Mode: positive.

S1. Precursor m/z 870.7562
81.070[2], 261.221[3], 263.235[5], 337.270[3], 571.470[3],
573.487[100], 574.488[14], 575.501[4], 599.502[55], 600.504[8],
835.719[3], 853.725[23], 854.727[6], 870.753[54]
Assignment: Fragments: 599.502 C39H67O4+, 573.487 C37H65O4+. triacylglycerol; TG 52:5; C55H96O6; [M+NH4]+.

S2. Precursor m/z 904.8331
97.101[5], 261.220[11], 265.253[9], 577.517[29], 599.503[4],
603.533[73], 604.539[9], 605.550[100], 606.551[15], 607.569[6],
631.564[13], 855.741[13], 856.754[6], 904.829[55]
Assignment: Peaks explained: 605.550 C39H73O4+, 603.533 C39H71O4+. Level 3: TG 54:2 | C57H106O6 | [M+NH4]+.

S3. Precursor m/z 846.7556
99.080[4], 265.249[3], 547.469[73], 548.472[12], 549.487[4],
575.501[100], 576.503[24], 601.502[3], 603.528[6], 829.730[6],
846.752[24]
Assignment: Level 3: TG 50:3 | C53H96O6 | [M+NH4]+. Sum composition; the individual chains are not resolved.

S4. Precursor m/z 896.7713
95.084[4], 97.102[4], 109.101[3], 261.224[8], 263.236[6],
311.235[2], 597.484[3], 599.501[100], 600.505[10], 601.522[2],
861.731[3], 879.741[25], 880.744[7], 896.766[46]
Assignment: Fragment formulas: 879.741 C57H99O6+, 599.501 C39H67O4+, 263.236 C18H31O+. [M+NH4]+ of TG 54:6, C57H98O6 (rule-based lipid annotation). Only the total of carbons and double bonds is known.

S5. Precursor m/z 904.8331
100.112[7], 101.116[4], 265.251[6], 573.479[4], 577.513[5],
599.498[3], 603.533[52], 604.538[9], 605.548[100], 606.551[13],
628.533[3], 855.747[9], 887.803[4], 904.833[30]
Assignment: Assigned ions: 605.548 C39H73O4+, 603.533 C39H71O4+, 100.112 C6H14N+. triacylglycerol; TG 54:2; C57H106O6; [M+NH4]+. Only the total of carbons and double bonds is known.

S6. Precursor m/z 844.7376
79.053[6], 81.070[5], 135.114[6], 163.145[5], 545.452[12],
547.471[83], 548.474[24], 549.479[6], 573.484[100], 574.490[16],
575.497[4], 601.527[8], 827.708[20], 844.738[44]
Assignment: Main product ions: 827.708 C53H95O6+, 573.484 C37H65O4+, 547.471 C35H63O4+. Level 3: TG 50:4 | C53H94O6 | [M+NH4]+. Only the total of carbons and double bonds is known.

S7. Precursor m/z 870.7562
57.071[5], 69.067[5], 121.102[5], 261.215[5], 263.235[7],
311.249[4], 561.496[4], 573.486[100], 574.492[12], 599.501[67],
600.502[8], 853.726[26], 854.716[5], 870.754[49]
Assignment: Peaks explained: 599.501 C39H67O4+, 573.486 C37H65O4+. triacylglycerol; TG 52:5; C55H96O6; [M+NH4]+. Only the total of carbons and double bonds is known.

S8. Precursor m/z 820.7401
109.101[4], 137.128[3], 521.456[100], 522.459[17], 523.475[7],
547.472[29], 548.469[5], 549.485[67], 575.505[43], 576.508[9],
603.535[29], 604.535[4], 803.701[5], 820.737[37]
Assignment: Fragment formulas: 549.485 C35H65O4+, 547.472 C35H63O4+, 521.456 C33H61O4+. triacylglycerol; TG 48:2; C51H94O6; [M+NH4]+.

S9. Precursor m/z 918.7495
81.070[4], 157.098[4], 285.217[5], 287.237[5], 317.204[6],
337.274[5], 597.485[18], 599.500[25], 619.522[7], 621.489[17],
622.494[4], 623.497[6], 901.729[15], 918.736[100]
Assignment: Peaks explained: 901.729 C59H97O6+, 599.500 C39H67O4+, 597.485 C39H65O4+, 287.237 C20H31O+. Lipid: TG 56:9 (C59H96O6, [M+NH4]+). Sum composition; the individual chains are not resolved.

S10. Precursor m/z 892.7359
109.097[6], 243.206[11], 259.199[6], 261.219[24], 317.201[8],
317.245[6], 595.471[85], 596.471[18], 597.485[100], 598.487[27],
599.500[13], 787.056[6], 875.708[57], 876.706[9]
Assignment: Main product ions: 597.485 C39H65O4+, 595.471 C39H63O4+. Lipid: TG 54:8 (C57H94O6, [M+NH4]+). Sum composition; the individual chains are not resolved.

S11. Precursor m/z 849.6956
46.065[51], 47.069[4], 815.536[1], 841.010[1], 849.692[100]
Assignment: No annotation.

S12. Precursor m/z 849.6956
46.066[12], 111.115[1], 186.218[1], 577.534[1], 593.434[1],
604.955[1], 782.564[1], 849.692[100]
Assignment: No annotation.

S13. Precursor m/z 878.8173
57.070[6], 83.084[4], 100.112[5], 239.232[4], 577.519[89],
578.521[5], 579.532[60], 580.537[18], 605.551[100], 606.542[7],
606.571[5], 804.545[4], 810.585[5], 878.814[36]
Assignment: Fragment formulas: 605.551 C39H73O4+, 577.519 C37H69O4+. triacylglycerol; TG 52:1; C55H104O6; [M+NH4]+. Only the total of carbons and double bonds is known.

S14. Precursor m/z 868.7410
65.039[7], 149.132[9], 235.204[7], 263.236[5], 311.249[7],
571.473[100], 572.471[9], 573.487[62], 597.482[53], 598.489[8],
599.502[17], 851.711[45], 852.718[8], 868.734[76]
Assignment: Peaks explained: 573.487 C37H65O4+, 571.473 C37H63O4+. [M+NH4]+ of TG 52:6, C55H94O6 (rule-based lipid annotation). Only the total of carbons and double bonds is known.

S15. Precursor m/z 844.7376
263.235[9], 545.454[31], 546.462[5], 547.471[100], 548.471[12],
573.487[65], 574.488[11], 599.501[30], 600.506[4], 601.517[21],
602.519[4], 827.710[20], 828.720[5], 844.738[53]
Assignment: Assigned ions: 599.501 C39H67O4+, 573.487 C37H65O4+, 547.471 C35H63O4+, 545.454 C35H61O4+. Lipid: TG 50:4 (C53H94O6, [M+NH4]+). Only the total of carbons and double bonds is known.

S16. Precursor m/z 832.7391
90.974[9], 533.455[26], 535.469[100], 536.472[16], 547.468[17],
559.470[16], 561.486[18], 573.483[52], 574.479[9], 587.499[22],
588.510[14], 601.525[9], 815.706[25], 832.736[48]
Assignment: Assigned ions: 574.479 C36H64NO4+, 561.486 C36H65O4+, 559.470 C36H63O4+, 535.469 C34H63O4+, 533.455 C34H61O4+. triacylglycerol; TG 49:3; C52H94O6; [M+NH4]+.

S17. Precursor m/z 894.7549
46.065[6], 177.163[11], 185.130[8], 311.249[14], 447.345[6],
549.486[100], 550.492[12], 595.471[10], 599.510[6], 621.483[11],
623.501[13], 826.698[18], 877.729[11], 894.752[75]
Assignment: Fragment formulas: 623.501 C41H67O4+, 549.486 C35H65O4+, 177.163 C13H21+. [M+NH4]+ of TG 54:7, C57H96O6 (rule-based lipid annotation). Only the total of carbons and double bonds is known.

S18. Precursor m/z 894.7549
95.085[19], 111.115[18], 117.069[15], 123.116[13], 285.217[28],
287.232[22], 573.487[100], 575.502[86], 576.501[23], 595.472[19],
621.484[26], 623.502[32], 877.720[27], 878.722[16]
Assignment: Assigned ions: 623.502 C41H67O4+, 575.502 C37H67O4+, 573.487 C37H65O4+. Lipid: TG 54:7 (C57H96O6, [M+NH4]+).

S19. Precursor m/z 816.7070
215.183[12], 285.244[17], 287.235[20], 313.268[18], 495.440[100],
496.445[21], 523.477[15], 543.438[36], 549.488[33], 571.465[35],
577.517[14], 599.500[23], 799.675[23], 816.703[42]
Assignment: Fragment formulas: 543.438 C35H59O4+, 495.440 C31H59O4+. Lipid: TG 48:4 (C51H90O6, [M+NH4]+).

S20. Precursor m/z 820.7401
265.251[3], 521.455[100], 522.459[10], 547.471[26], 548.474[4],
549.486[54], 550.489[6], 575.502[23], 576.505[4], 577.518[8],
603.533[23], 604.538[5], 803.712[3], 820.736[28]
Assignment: Lipid: TG 48:2 (C51H94O6, [M+NH4]+). Only the total of carbons and double bonds is known.

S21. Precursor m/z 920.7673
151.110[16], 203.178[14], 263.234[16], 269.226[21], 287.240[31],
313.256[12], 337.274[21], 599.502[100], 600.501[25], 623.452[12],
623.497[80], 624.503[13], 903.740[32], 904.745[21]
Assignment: Main product ions: 903.740 C59H99O6+, 599.502 C39H67O4+. triacylglycerol; TG 56:8; C59H98O6; [M+NH4]+. Only the total of carbons and double bonds is known.

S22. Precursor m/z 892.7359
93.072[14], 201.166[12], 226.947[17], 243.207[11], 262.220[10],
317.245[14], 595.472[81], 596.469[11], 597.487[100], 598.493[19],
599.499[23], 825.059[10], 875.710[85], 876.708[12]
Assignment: Main product ions: 876.708 C56H94NO6+, 875.710 C57H95O6+, 597.487 C39H65O4+, 595.472 C39H63O4+. triacylglycerol; TG 54:8; C57H94O6; [M+NH4]+. Only the total of carbons and double bonds is known.

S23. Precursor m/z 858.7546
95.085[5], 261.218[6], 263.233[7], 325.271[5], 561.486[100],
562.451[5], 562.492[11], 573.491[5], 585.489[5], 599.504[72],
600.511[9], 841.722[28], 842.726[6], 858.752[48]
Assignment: Main product ions: 599.504 C39H67O4+, 561.486 C36H65O4+, 95.085 C7H11+. triacylglycerol; TG 51:4; C54H96O6; [M+NH4]+.

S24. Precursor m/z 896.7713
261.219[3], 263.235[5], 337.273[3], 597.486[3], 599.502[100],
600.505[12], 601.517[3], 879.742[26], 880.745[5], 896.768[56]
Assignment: Assigned ions: 879.742 C57H99O6+, 599.502 C39H67O4+. [M+NH4]+ of TG 54:6, C57H98O6 (rule-based lipid annotation).

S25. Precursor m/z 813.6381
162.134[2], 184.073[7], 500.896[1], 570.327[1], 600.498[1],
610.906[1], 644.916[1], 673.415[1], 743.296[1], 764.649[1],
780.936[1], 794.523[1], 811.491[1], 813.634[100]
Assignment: Unassigned.

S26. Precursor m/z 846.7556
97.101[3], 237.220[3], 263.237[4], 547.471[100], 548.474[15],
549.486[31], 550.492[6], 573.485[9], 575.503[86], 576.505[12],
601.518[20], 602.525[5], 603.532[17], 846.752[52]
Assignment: Peaks explained: 575.503 C37H67O4+, 547.471 C35H63O4+. [M+NH4]+ of TG 50:3, C53H96O6 (rule-based lipid annotation).

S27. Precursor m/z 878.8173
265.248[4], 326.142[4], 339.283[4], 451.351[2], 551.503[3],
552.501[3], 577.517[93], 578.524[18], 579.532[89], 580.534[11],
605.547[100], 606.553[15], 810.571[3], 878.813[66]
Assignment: Fragments: 605.547 C39H73O4+, 577.517 C37H69O4+. triacylglycerol; TG 52:1; C55H104O6; [M+NH4]+. Sum composition; the individual chains are not resolved.

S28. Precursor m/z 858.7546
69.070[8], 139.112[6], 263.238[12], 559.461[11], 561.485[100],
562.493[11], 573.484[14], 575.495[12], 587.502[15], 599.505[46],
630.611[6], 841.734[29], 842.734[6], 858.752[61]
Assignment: Assigned ions: 587.502 C38H67O4+, 561.485 C36H65O4+. triacylglycerol; TG 51:4; C54H96O6; [M+NH4]+. Only the total of carbons and double bonds is known.

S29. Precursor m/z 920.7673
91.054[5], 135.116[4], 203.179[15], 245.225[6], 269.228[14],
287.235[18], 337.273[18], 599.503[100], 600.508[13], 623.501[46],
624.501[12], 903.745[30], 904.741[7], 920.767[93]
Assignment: triacylglycerol; TG 56:8; C59H98O6; [M+NH4]+. Sum composition; the individual chains are not resolved.

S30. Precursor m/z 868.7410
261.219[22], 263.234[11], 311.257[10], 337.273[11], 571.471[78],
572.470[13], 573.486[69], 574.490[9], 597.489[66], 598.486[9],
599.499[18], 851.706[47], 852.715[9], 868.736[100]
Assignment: Assigned ions: 597.489 C39H65O4+, 573.486 C37H65O4+, 571.471 C37H63O4+. triacylglycerol; TG 52:6; C55H94O6; [M+NH4]+. Sum composition; the individual chains are not resolved.

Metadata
Species: Homo sapiens
Instrument: 6545 Q-TOF LC/MS
Title: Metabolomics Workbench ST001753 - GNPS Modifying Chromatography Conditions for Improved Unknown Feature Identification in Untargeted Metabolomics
Tags: GNPS
Accession: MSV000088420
